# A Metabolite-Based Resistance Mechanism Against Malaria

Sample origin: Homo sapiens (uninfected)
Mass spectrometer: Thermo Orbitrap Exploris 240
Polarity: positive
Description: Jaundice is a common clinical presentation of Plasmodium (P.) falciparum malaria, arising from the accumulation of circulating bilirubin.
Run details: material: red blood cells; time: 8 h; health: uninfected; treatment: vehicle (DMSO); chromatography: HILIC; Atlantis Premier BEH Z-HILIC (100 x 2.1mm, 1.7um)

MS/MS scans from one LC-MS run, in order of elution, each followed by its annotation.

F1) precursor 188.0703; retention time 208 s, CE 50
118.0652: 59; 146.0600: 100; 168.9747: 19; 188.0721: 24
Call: Ion formula C11H10NO2+; adduct and structure open. Confidence 1.00.

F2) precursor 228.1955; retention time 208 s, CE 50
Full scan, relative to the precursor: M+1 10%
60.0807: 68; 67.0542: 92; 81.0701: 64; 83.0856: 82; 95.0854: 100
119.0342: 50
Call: Main product ions: 95.0854 C7H11+, 83.0856 C6H11+, 67.0542 C5H7+. Ion formula C13H26NO2+; adduct and structure open. Confidence 1.00.

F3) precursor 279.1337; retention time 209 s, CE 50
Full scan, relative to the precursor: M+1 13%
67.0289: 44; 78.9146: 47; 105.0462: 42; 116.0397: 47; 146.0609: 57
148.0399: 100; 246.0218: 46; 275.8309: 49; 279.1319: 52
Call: No confident match or formula.

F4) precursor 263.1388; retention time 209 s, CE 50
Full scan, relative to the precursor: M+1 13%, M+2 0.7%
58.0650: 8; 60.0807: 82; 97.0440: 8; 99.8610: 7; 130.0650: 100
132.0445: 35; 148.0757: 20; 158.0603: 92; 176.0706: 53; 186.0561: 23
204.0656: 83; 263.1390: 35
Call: Ion formula C14H19N2O3+; adduct and structure open. Confidence 1.00.

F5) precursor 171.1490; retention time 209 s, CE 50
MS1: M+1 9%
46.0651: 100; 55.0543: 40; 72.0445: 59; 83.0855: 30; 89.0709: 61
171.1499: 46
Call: 3-Cyclohexyl-1,1-dimethylurea, CN(C)C(=O)NC1CCCCC1; C9H18N2O, [M+H]+. No standard was run. Confidence 0.92.
Candidates for C9H18N2O [M+H]+, with the chance of each: 3-Cyclohexyl-1,1-dimethylurea, CN(C)C(=O)NC1CCCCC1 (0.92); none of these (0.08)

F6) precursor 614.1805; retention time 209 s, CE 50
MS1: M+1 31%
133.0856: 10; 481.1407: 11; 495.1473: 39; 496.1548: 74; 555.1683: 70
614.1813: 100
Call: No confident match or formula.

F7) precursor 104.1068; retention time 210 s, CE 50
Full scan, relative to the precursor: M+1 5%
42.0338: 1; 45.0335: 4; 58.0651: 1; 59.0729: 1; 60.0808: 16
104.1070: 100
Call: Choline, C[N+](C)(C)CCO; C5H14NO, [M]+. No standard was run. Class: Organonitrogen compounds. Confidence 0.94.
Candidates for C5H14NO [M]+, with the chance of each: Choline, C[N+](C)(C)CCO (0.94); none of these (0.06)

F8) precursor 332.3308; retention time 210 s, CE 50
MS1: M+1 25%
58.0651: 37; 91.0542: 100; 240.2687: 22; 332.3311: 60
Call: Benzyl-dimethyl-tetradecylammonium, CCCCCCCCCCCCCC[N+](C)(C)Cc1ccccc1 or a close isomer (C23H42N, [M]+). Confidence 0.96.
Candidates for C23H42N [M]+, with the chance of each: Benzyl-dimethyl-tetradecylammonium, CCCCCCCCCCCCCC[N+](C)(C)Cc1ccccc1 (0.96); none of these (0.04)

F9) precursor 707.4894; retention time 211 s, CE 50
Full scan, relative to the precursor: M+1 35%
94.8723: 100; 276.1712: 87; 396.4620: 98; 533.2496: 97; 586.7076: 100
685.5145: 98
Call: Unknown.

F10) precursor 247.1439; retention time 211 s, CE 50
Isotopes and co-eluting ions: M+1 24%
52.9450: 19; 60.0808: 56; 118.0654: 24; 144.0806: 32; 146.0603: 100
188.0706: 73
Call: The precursor loses C3H9N (trimethylamine) to 188.0706. Diagnostic: 60.0808 protonated trimethylamine. [M+H]+, C14H18N2O2, C[N+](C)(C)C(Cc1c[nH]c2ccccc12)C(=O)[O-], Hypaphorine [level 2]

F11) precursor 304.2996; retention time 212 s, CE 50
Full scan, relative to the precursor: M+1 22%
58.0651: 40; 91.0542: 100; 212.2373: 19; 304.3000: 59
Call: Benzododecinium, CCCCCCCCCCCC[N+](C)(C)Cc1ccccc1 or a close isomer (C21H38N, [M]+). Class: Benzene and substituted derivatives. Confidence 0.97.
Candidates for C21H38N [M]+, with the chance of each: Benzododecinium, CCCCCCCCCCCC[N+](C)(C)Cc1ccccc1 (0.97); none of these (0.03)

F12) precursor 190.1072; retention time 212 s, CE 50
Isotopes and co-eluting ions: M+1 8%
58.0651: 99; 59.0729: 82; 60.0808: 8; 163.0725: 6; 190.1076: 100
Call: Ion formula C8H16NO4+; adduct and structure open. Class: Carboxylic acids and derivatives. Confidence 1.00.

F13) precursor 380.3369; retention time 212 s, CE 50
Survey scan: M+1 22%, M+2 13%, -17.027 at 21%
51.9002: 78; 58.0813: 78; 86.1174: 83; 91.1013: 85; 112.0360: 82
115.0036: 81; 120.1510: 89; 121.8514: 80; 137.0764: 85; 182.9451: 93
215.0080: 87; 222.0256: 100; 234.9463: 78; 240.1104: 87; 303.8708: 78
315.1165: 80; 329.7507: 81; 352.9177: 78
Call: No confident match or formula.

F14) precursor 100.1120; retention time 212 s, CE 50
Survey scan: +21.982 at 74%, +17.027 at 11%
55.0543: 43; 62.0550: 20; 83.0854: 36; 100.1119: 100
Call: Ion formula C6H14N+; adduct and structure open. Confidence 1.00.

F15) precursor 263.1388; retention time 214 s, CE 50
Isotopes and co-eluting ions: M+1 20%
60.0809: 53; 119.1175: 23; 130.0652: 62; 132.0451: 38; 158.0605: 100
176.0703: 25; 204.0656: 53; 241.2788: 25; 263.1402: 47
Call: Assigned ions: 204.0656 C11H10NO3+, 176.0703 C10H10NO2+, 158.0605 C10H8NO+, 132.0451 C8H6NO+, 130.0652 C9H8N+, 60.0809 C3H10N+. Ion formula C14H19N2O3+; adduct and structure open. Confidence 1.00.
Candidates for C14H18N2O3 [M]+, with the chance of each: C[N+](C)(C)C(Cc1c[nH]c2ccc(O)cc12)C(=O)[O-] (0.30); none of these (0.70)

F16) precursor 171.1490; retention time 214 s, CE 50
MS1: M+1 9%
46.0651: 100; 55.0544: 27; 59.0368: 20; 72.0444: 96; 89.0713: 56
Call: 3-Cyclohexyl-1,1-dimethylurea, CN(C)C(=O)NC1CCCCC1; C9H18N2O, [M+H]+. No standard was run. Class: Organic carbonic acids and derivatives. Confidence 0.91.
Candidates for C9H18N2O [M+H]+, with the chance of each: 3-Cyclohexyl-1,1-dimethylurea, CN(C)C(=O)NC1CCCCC1 (0.91); none of these (0.09)

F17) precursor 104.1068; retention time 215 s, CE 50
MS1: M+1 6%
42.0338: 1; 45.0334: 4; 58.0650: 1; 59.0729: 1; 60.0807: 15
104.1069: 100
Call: Fragments: 60.0807 C3H10N+, 58.0650 C3H8N+, 45.0334 C2H5O+, 42.0338 C2H4N+. Choline, C[N+](C)(C)CCO; C5H14NO, [M]+. No standard was run. Class: Organonitrogen compounds. Confidence 0.95.
Candidates for C5H14NO [M]+, with the chance of each: Choline, C[N+](C)(C)CCO (0.95); none of these (0.05)

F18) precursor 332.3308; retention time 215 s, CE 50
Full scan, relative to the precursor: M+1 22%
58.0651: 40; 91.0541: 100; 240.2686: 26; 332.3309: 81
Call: Peaks explained: 240.2686 C16H34N+, 91.0541 C7H7+, 58.0651 C3H8N+. Benzyl-dimethyl-tetradecylammonium, CCCCCCCCCCCCCC[N+](C)(C)Cc1ccccc1 or a close isomer (C23H42N, [M]+). Class: Benzene and substituted derivatives. Confidence 0.97.
Candidates for C23H42N [M]+, with the chance of each: Benzyl-dimethyl-tetradecylammonium, CCCCCCCCCCCCCC[N+](C)(C)Cc1ccccc1 (0.97); none of these (0.03)

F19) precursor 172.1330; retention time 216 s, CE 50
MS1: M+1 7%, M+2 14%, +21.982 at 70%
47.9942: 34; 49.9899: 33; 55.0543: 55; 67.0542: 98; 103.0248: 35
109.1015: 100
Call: Ion formula C9H18NO2+; adduct and structure open. Confidence 1.00.

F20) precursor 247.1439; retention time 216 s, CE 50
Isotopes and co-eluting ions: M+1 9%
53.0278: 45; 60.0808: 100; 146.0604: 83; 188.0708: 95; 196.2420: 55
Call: Ion formula C14H19N2O2+; adduct and structure open. Confidence 1.00.

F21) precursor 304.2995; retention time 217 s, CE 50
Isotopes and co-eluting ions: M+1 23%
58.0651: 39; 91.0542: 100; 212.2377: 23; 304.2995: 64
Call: Fragment formulas: 91.0542 C7H7+, 58.0651 C3H8N+. Ion formula C21H38N+; adduct and structure open. Class: Benzene and substituted derivatives. Confidence 1.00.

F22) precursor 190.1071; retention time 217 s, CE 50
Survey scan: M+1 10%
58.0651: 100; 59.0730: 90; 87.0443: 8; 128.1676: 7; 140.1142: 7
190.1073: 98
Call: Ion formula C8H16NO4+; adduct and structure open. Confidence 0.98.

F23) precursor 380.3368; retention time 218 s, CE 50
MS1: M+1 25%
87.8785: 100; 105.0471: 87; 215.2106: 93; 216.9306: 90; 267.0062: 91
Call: No confident match or formula.

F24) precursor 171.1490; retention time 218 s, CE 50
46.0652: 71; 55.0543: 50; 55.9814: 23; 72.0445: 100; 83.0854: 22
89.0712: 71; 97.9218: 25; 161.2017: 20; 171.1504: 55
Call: Fragment formulas: 89.0712 C3H9N2O+, 72.0445 C3H6NO+, 55.0543 C4H7+, 46.0652 C2H8N+. 3-Cyclohexyl-1,1-dimethylurea, CN(C)C(=O)NC1CCCCC1; C9H18N2O, [M+H]+. No standard was run. Class: Organic carbonic acids and derivatives. Confidence 0.91.
Candidates for C9H18N2O [M+H]+, with the chance of each: 3-Cyclohexyl-1,1-dimethylurea, CN(C)C(=O)NC1CCCCC1 (0.91); none of these (0.09)

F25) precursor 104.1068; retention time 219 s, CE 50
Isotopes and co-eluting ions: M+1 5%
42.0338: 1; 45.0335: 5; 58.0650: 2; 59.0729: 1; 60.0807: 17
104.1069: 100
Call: Main product ions: 60.0807 C3H10N+, 58.0650 C3H8N+, 45.0335 C2H5O+. Choline, C[N+](C)(C)CCO; C5H14NO, [M]+. No standard was run. Class: Organonitrogen compounds. Confidence 0.94.
Candidates for C5H14NO [M]+, with the chance of each: Choline, C[N+](C)(C)CCO (0.94); none of these (0.06)

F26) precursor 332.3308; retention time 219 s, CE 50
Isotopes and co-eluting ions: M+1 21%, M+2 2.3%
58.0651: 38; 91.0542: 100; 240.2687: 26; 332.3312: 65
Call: Benzyl-dimethyl-tetradecylammonium, CCCCCCCCCCCCCC[N+](C)(C)Cc1ccccc1 or a close isomer (C23H42N, [M]+). Class: Benzene and substituted derivatives. Confidence 0.97.
Candidates for C23H42N [M]+, with the chance of each: Benzyl-dimethyl-tetradecylammonium, CCCCCCCCCCCCCC[N+](C)(C)Cc1ccccc1 (0.97); none of these (0.03)

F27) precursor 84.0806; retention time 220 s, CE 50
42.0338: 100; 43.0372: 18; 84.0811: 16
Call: Ion formula C5H10N+; adduct and structure open. Possibly formed in the source. Confidence 0.98.

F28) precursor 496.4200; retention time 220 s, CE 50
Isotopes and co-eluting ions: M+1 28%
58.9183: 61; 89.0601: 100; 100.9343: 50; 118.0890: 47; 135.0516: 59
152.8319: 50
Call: No confident match or formula.

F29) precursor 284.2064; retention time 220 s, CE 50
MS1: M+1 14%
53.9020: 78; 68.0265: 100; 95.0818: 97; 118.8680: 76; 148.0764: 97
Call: Not annotated.
